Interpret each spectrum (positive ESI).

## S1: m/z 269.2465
95.0869(170)
97.0641(99) C6H9O+
97.0977(129)
99.1185(116)
109.0997(250) C8H13+
111.1139(106)
123.1173(326) C9H15+
125.0956(98) C8H13O+
137.1342(247)
163.1473(130)
193.1956(172) C14H25+ (C3H8O2 lost)
207.1721(113)
211.1995(116)
217.1926(98)
219.2100(210) C16H27+ (CH6O2 lost)
224.2103(94)
229.2147(999) C14H29O2+ (C3H4 lost)
233.1649(110)
237.2200(538) C16H29O+ (CH4O lost)
238.2247(120)
247.2282(271)
269.2481(731) C17H33O2+ (precursor)
Annotation?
Ion formula C17H33O2+; adduct and structure open. (p = 0.98). Elutes at 407 s.

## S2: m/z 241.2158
97.0629(84)
97.1040(181)
98.0680(76)
111.0805(133) C7H11O+
113.1318(91) C8H17+
121.1002(105) C9H13+
123.1127(107)
125.0967(191) C8H13O+
129.0893(95)
135.1156(186)
153.1284(108) C10H17O+ (C5H12O lost)
163.1441(132)
167.1434(85) C11H19O+ (C4H10O lost)
171.1384(180) C10H19O2+ (C5H10 lost)
181.1551(92)
181.1962(82) C13H25+ (C2H4O2 lost)
185.1552(84)
205.1932(652) C15H25+ (2 H2O lost)
206.1948(109)
223.2044(999) C15H27O+ (H2O lost)
224.2067(160)
241.2150(513) C15H29O2+ (precursor)
Best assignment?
C15H29O2+; most likely C15H28O2 as [M+H]+. No structure assigned. (p = 0.92). Elutes at 410 s.

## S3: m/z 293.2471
81.0706(36) C6H9+
95.0852(130) C7H11+
107.0861(39) C8H11+
109.1010(114) C8H13+
123.1167(136) C9H15+
137.1338(71)
147.1149(25)
159.1155(26) C12H15+
161.1309(29) C12H17+
163.1120(31) C11H15O+
163.1484(46) C12H19+
165.1269(31) C11H17O+
173.1349(27)
177.1607(39)
179.1435(46) C12H19O+
191.1435(38) C13H19O+
195.1371(27) C12H19O2+ (C7H14 lost)
209.1526(29) C13H21O2+ (C6H12 lost)
243.2117(80) C18H27+ (CH6O2 lost)
244.2142(31)
261.2226(190) C18H29O+ (CH4O lost)
293.2475(999) C19H33O2+ (precursor)
What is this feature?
C19H33O2+; most likely C19H32O2 as [M+H]+. No structure assigned. Class: Fatty Acyls. (p = 0.85). Elutes at 411 s.

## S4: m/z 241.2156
95.0853(56) C7H11+
97.0642(73) C6H9O+
109.1002(81) C8H13+
111.0791(95) C7H11O+
115.0746(102) C6H11O2+
121.1011(98) C9H13+
125.0947(106) C8H13O+
129.0889(73)
135.1167(141)
139.1123(107) C9H15O+
143.1064(70) C8H15O2+ (C7H14 lost)
149.1302(67)
153.1266(75) C10H17O+ (C5H12O lost)
157.1204(88)
167.1424(66) C11H19O+ (C4H10O lost)
171.1378(91) C10H19O2+ (C5H10 lost)
185.1528(66) C11H21O2+ (C4H8 lost)
205.1936(765) C15H25+ (2 H2O lost)
206.1960(116)
223.2042(999) C15H27O+ (H2O lost)
224.2092(145)
241.2148(673) C15H29O2+ (precursor)
Best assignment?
Ion formula C15H29O2+; adduct and structure open. Possibly formed in the source. (p = 1.00). Elutes at 414 s.

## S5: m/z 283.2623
97.1025(147)
109.0977(88)
111.1171(161) C8H15+
121.1018(100) C9H13+
123.1165(83) C9H15+
135.1150(94)
139.1441(91)
149.1310(102) C11H17+
153.1622(84)
157.1210(115) C9H17O2+
167.1381(84)
186.1567(95)
219.2058(145)
220.2134(145)
233.2271(147) C17H29+ (CH6O2 lost)
235.2010(175)
237.2215(819) C16H29O+ (C2H6O lost)
238.2229(112)
243.2309(213) C15H31O2+ (C3H4 lost)
253.2177(136) C16H29O2+ (C2H6 lost)
265.2122(84)
283.2608(999) C18H35O2+ (precursor)
What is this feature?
Ion formula C18H35O2+; adduct and structure open. (p = 0.93). Elutes at 425 s.

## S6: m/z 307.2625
81.0701(28) C6H9+
95.0855(163) C7H11+
109.1014(144) C8H13+
123.1173(109) C9H15+
135.1148(31)
137.1330(77) C10H17+
151.1476(61) C11H19+
159.1192(27)
161.1322(35) C12H17+
163.1116(25) C11H15O+
163.1466(23) C12H19+
165.1269(30) C11H17O+
173.1332(32)
177.1274(36) C12H17O+
177.1657(23)
237.1862(28) C15H25O2+ (C5H10 lost)
243.2112(99) C18H27+ (C2H8O2 lost)
251.1984(28) C16H27O2+ (C4H8 lost)
261.2214(232) C18H29O+ (C2H6O lost)
262.2276(55)
277.2164(39)
307.2627(999) C20H35O2+ (precursor)
Identity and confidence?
[M+H]+ of FA 18:3 ethyl ester, C20H34O2; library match, given at the level the spectrum supports. Elutes at 428 s.

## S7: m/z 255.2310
85.1006(64) C6H13+
95.0839(115)
111.0806(81) C7H11O+
115.0759(93) C6H11O2+
123.1156(62) C9H15+
125.0941(67)
129.0908(67) C7H13O2+
139.1107(94) C9H15O+
143.1050(92)
153.1276(80) C10H17O+
157.1219(133) C9H17O2+ (C7H14 lost)
163.1461(78)
167.1438(179) C11H19O+ (C5H12O lost)
171.1360(110)
181.1597(100) C12H21O+ (C4H10O lost)
185.1526(201) C11H21O2+ (C5H10 lost)
199.1686(104) C12H23O2+ (C4H8 lost)
219.2103(645) C16H27+ (2 H2O lost)
220.2120(89)
237.2200(999) C16H29O+ (H2O lost)
238.2247(152)
255.2304(558) C16H31O2+ (precursor)
Best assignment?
Ion formula C16H31O2+; adduct and structure open. (p = 1.00). Elutes at 429 s.

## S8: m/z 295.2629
95.0845(116) C7H11+
97.1005(202) C7H13+
111.1153(108)
119.0838(111)
123.1173(84) C9H15+
153.1302(103)
161.1309(103) C12H17+
163.1478(164) C12H19+
165.1278(86) C11H17O+
171.1348(240)
177.1598(119)
185.1516(111)
205.1930(115) C15H25+ (C4H10O2 lost)
219.2066(388)
231.2048(128)
233.1887(122) C16H25O+ (C3H10O lost)
237.2206(999) C16H29O+ (C3H6O lost)
245.2268(507) C18H29+ (CH6O2 lost)
255.2318(688) C16H31O2+ (C3H4 lost)
256.2353(108)
263.2354(443) C18H31O+ (CH4O lost)
295.2671(161)
Best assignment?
Ion formula C19H35O2+; adduct and structure open. (p = 1.00). Elutes at 429 s.

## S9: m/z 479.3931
89.0591(171)
113.1325(22) C8H17+
117.0941(23)
133.0850(379)
134.0914(23)
177.1128(260)
178.1177(32)
195.1235(42) C8H19O5+
197.2257(40) C14H29+
221.1363(62)
239.1483(67) C10H23O6+
241.2515(56) C16H33O+
265.1701(23)
283.1757(518) C12H27O7+
284.1779(93)
285.2800(184) C18H37O2+
329.3061(75) C20H41O3+
330.3108(26)
347.3093(21)
391.3402(39) C22H47O5+ (C4H8O2 lost)
435.3630(27)
479.3959(999) C26H55O7+ (precursor)
Identity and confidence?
C26H55O7+; most likely C26H54O7 as [M+H]+. No structure assigned. Class: Organooxygen compounds. (p = 0.98). Elutes at 441 s.
Chance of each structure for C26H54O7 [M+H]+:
  3,6,9,12,15,18-Hexaoxadotriacontan-1-ol, CCCCCCCCCCCCCCOCCOCCOCCOCCOCCOCCO (47%)
  not listed (53%)

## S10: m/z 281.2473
95.0841(223) C7H11+
97.1023(167) C7H13+
107.0843(110) C8H11+
109.0974(112)
111.1149(119)
121.1037(117)
125.1291(125)
151.1045(101)
161.1330(87)
163.1490(175) C12H19+
179.1429(201) C12H19O+
179.1797(126) C13H23+
181.1601(82)
183.1399(158)
193.1600(116)
197.1547(110) C12H21O2+ (C6H12 lost)
199.1704(145) C12H23O2+ (C6H10 lost)
211.1730(154)
221.2210(81)
245.2268(293) C18H29+ (2 H2O lost)
263.2345(999) C18H31O+ (H2O lost)
264.2458(95)
Best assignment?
Ion formula C18H33O2+; adduct and structure open. (p = 1.00). Elutes at 443 s.

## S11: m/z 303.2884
89.0264(37)
89.0597(145)
107.0693(999) C4H11O3+
108.0733(41)
189.1597(39)
263.1146(34)
What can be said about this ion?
C18H39O3+; most likely C18H38O3 as [M+H]+. No structure assigned. (p = 0.95). Elutes at 447 s.
Chance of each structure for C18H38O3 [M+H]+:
  2-(2-tetradecoxyethoxy)ethanol, CCCCCCCCCCCCCCOCCOCCO (52%)
  not listed (48%)

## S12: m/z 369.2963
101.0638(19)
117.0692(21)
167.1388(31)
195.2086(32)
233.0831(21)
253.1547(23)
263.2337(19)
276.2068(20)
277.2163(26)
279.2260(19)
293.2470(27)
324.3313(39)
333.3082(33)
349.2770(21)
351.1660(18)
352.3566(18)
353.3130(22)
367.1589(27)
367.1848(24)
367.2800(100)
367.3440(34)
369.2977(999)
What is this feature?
Not annotated. Elutes at 448 s.

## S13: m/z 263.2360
93.0702(101) C7H9+
109.1026(95)
121.0997(53) C9H13+
122.1026(47)
127.1073(63)
151.1490(67) C11H19+
163.1503(33)
166.0977(62)
176.1510(49)
191.1817(35)
195.1003(33)
217.1586(35)
217.1969(33)
245.2257(383) C18H29+ (H2O lost)
246.2331(46)
263.2358(999) C18H31O+ (precursor)
Best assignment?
Ion formula C18H31O+; adduct and structure open. (p = 0.99). Elutes at 450 s.

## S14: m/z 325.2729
121.0984(69)
123.1149(55)
125.0977(54)
127.1105(79) C8H15O+
133.1035(56)
135.1156(129) C10H15+
147.1196(54)
153.1222(76)
169.1222(84) C10H17O2+
183.1385(256) C11H19O2+
184.1391(81)
213.1839(54) C13H25O2+
223.1611(58)
233.2390(75)
251.2308(101)
261.2207(89) C18H29O+ (C2H8O2 lost)
263.2396(112)
279.2295(999) C18H31O2+ (C2H6O lost)
280.2381(235)
281.2399(53)
309.2812(57)
325.2723(408) C20H37O3+ (precursor)
Which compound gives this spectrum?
Ion formula C20H37O3+; adduct and structure open. (p = 0.96). Elutes at 454 s.

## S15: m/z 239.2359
81.0693(296) C6H9+
83.0849(285) C6H11+
85.1011(411) C6H13+
86.1044(70)
95.0859(999) C7H11+
96.0879(74)
97.1009(322) C7H13+
98.1029(78)
109.0991(828)
111.1165(171) C8H15+
123.1170(491) C9H15+
125.1290(144)
127.1470(71) C9H19+
137.1304(213)
141.1650(89)
151.1489(108) C11H19+ (C5H12O lost)
163.0774(80)
165.1621(108) C12H21+ (C4H10O lost)
179.1839(104)
204.0800(61)
221.2229(195)
239.2373(356) C16H31O+ (precursor)
Best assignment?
Ion formula C16H31O+; adduct and structure open. Class: Fatty Acyls. (p = 1.00). Elutes at 460 s.

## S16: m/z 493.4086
89.0578(169)
97.0994(25)
111.1149(18)
127.1456(23)
133.0846(311)
134.0897(24)
177.1127(289)
178.1104(20)
195.1175(38)
211.2395(43)
221.1391(61)
239.1457(91)
255.2642(39)
265.1613(50)
283.1744(541) C12H27O7+
284.1775(59)
299.2937(125) C19H39O2+
300.2951(36)
343.3148(40)
405.3492(36)
449.3829(31) C25H53O6+ (C2H4O lost)
493.4082(999) C27H57O7+ (precursor)
What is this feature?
C27H57O7+; most likely C27H56O7 as [M+H]+. No structure assigned. (p = 0.99). Elutes at 463 s.
Chance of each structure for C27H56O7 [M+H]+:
  CCCCCCCCCCCCCCCOCCOCCOCCOCCOCCOCCO (45%)
  CC(C)CCCC(C)CCCC(C)CCOCCOCCOCCOCCOCCOCCO (4%)
  not listed (51%)

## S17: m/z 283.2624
85.1040(78)
95.0855(93) C7H11+
97.1017(114) C7H13+
121.1028(100)
125.0959(166) C8H13O+
135.1165(164) C10H15+
139.1121(117) C9H15O+
153.1278(123) C10H17O+
167.1425(117) C11H19O+
171.1393(126)
177.1636(112)
181.1583(130) C12H21O+
185.1538(135) C11H21O2+ (C7H14 lost)
195.1763(77)
199.1687(99) C12H23O2+ (C6H12 lost)
213.1870(91)
227.1979(98)
247.2424(494) C18H31+ (2 H2O lost)
248.2471(84)
265.2532(999) C18H33O+ (H2O lost)
266.2569(92)
283.2621(328) C18H35O2+ (precursor)
Which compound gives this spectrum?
Ion formula C18H35O2+; adduct and structure open. (p = 1.00). Elutes at 466 s.

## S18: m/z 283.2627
95.0856(114) C7H11+
97.1009(109) C7H13+
135.1182(88)
139.1114(117) C9H15O+
149.1344(84)
153.1279(86) C10H17O+
157.1240(84)
163.1475(93)
167.1443(103)
171.1362(95)
177.1603(86)
181.1591(114) C12H21O+
185.1520(99) C11H21O2+ (C7H14 lost)
195.1746(75) C13H23O+ (C5H12O lost)
199.1704(96) C12H23O2+ (C6H12 lost)
209.1909(86) C14H25O+ (C4H10O lost)
213.1843(83) C13H25O2+ (C5H10 lost)
247.2409(574) C18H31+ (2 H2O lost)
248.2459(103)
265.2518(999) C18H33O+ (H2O lost)
266.2587(249)
283.2625(413) C18H35O2+ (precursor)
Annotation?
Ion formula C18H35O2+; adduct and structure open. (p = 1.00). Elutes at 468 s.

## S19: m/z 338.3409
95.0855(39) C7H11+
97.0652(11) C6H9O+
97.0999(18) C7H13+
109.0983(22)
111.0802(19) C7H11O+
111.1168(26) C8H15+
114.0911(22) C6H12NO+
125.0952(16) C8H13O+
128.1097(17)
135.1160(14) C10H15+
163.1477(19) C12H19+
170.1508(20)
184.1699(21) C11H22NO+
191.1741(12)
198.1858(23) C12H24NO+
254.2434(10)
282.2766(22) C18H36NO+ (C4H8 lost)
303.3049(41) C22H39+ (H2O + NH3 lost)
304.3133(15)
321.3152(104) C22H41O+ (NH3 lost)
322.3197(25)
338.3417(999) C22H44NO+ (precursor)
Identity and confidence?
C22H44NO+; most likely C22H43NO as [M+H]+. No structure assigned. Class: Fatty Acyls. (p = 0.95). Elutes at 505 s.

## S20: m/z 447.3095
97.1026(63)
99.0413(87)
111.0771(65)
149.0603(905) C9H9O2+
150.0586(38)
163.0732(104)
177.0906(50) C11H13O2+
177.1189(42)
203.1053(44) C13H15O2+
211.0950(73) C11H15O4+
219.2101(62) C16H27+
237.2245(54)
238.2297(60)
268.2344(35)
281.2455(999) C18H33O2+
282.2490(242)
283.2519(81)
317.2419(36)
445.2327(71)
445.2819(49)
445.3350(107)
445.4119(42)
What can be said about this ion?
C27H43O5+; most likely C27H42O5 as [M+H]+. No structure assigned. (p = 0.91). Elutes at 506 s.
Chance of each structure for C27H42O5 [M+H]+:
  CCCCCCC=CCCCCCCCC(=O)OCCOCCOC(=O)c1ccccc1 (in silico) (21%)
  not listed (79%)

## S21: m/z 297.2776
83.0858(159) C6H11+
95.0845(353) C7H11+
107.0810(188)
109.1034(81)
121.1027(87)
136.1194(81)
163.1499(134)
177.1634(109)
181.1601(154)
199.1687(78) C12H23O2+ (C7H14 lost)
213.1782(97)
227.1841(107)
233.2278(452) C17H29+ (C2H8O2 lost)
234.2250(71)
237.1100(71)
251.2347(400) C17H31O+ (C2H6O lost)
255.2321(104) C16H31O2+ (C3H6 lost)
256.2692(102)
279.1983(84)
279.2270(73)
280.2993(74)
297.2756(999) C19H37O2+ (precursor)
What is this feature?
[M+H]+ of FA 17:1 ethyl ester, C19H36O2. (p = 1.00). Elutes at 516 s.

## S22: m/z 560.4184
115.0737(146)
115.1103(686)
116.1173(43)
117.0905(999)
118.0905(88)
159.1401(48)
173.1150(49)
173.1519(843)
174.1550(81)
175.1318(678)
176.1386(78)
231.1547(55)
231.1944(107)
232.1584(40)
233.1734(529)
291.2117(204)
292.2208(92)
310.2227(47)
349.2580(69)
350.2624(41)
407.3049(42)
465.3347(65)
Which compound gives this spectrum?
No confident match or formula. Elutes at 522 s.

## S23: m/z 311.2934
97.1003(58) C7H13+
109.1007(46) C8H13+
111.1147(52)
121.1023(47) C9H13+
125.0943(40)
135.1177(105) C10H15+
139.1124(73) C9H15O+
149.1319(67) C11H17+
163.1474(55) C12H19+
169.1601(38)
177.1628(41)
191.1782(50)
199.1715(41)
247.2411(418) C18H31+ (C2H8O2 lost)
248.2421(80)
265.2531(596) C18H33O+ (C2H6O lost)
266.2596(95)
267.2660(54) C18H35O+ (C2H4O lost)
269.2379(35)
270.2805(40)
293.2065(40)
311.2936(999) C20H39O2+ (precursor)
What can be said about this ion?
C20H39O2+; most likely C20H38O2 as [M+H]+. No structure assigned. Class: Fatty Acyls. (p = 0.92). Elutes at 531 s.

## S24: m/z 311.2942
95.0844(79) C7H11+
97.0659(27)
97.1013(89) C7H13+
107.0842(30) C8H11+
111.1192(83)
115.0762(41) C6H11O2+
121.1010(107) C9H13+
125.0935(58)
135.1141(50)
149.1305(41)
151.1527(33)
163.1447(50)
166.1705(32)
177.1630(38)
213.1832(35) C13H25O2+ (C7H14 lost)
227.1955(61)
247.2413(328) C18H31+ (C2H8O2 lost)
248.2447(27)
265.2530(696) C18H33O+ (C2H6O lost)
266.2535(59)
293.2155(29)
311.2947(999)
Annotation?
C20H39O2+; most likely C20H38O2 as [M+H]+. No structure assigned. Class: Fatty Acyls. (p = 0.92). Elutes at 532 s.

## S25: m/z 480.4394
226.2169(999) C14H28NO+
227.2208(182)
244.2270(370) C14H30NO2+
245.2313(65)
254.2491(79) C16H32NO+
261.1668(31)
272.2581(49) C16H34NO2+
394.3409(36)
400.9689(31)
463.4134(44) C30H55O3+ (NH3 lost)
478.3496(31)
Annotation?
Ion formula C30H58NO3+; adduct and structure open. (p = 0.98). Elutes at 557 s.

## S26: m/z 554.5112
95.0837(57)
157.1297(34)
209.1488(31)
233.1761(31)
250.2499(82)
252.2658(267)
253.2733(84)
254.2514(35)
264.2675(999) C18H34N+
265.2680(198)
272.2497(32)
282.2725(99)
291.1997(33)
300.2905(35)
518.4885(131) C34H64NO2+ (2 H2O lost)
519.4951(84)
520.4951(43)
536.5053(747) C34H66NO3+ (H2O lost)
537.5071(345)
538.5129(68)
Best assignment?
C34H68NO4+; most likely C34H67NO4 as [M+H]+. No structure assigned. (p = 0.97). Elutes at 572 s.

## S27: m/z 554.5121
133.0845(36)
236.2382(58) C16H30N+
237.2217(35)
250.2504(47) C17H32N+
252.2698(222) C17H34N+
253.2123(32)
253.2699(83)
264.2683(923) C18H34N+
265.2721(198)
267.2305(78) C17H31O2+
281.2458(52) C18H33O2+
282.2797(137) C18H36NO+
283.2696(36)
300.2899(31)
506.4952(111) C33H64NO2+ (CH4O2 lost)
518.4940(278) C34H64NO2+ (2 H2O lost)
519.4964(64)
520.4979(41)
536.5021(999) C34H66NO3+ (H2O lost)
537.5052(537)
538.5059(138)
Identity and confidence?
C34H68NO4+; most likely C34H67NO4 as [M+H]+. No structure assigned. Class: Organooxygen compounds. (p = 0.98). Elutes at 573 s.

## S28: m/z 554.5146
97.1012(59) C7H13+
115.0557(37)
135.1166(35)
219.2115(54) C16H27+
250.2534(78) C17H32N+
252.2682(288) C17H34N+
253.2874(47) C18H37+
256.2380(37)
264.2672(999) C18H34N+
265.2704(122)
267.2307(36)
282.2789(206) C18H36NO+
283.2607(106) C18H35O2+
283.2906(60)
284.2780(40)
299.2580(66) C18H35O3+
506.4950(53) C33H64NO2+ (CH4O2 lost)
518.4875(139)
519.4948(38)
536.4998(731) C34H66NO3+ (H2O lost)
537.5002(309)
538.5058(84)
What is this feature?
C34H68NO4+; most likely C34H67NO4 as [M+H]+. No structure assigned. Class: Organooxygen compounds. (p = 0.95). Elutes at 575 s.

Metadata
Sample origin: Homo sapiens
Acquired on: maXis
Preparation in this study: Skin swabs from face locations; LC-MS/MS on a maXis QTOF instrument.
Treatment: Colgate facial cleanser
Material: facial skin swab
Time: day 1, 24 hours after first use
Data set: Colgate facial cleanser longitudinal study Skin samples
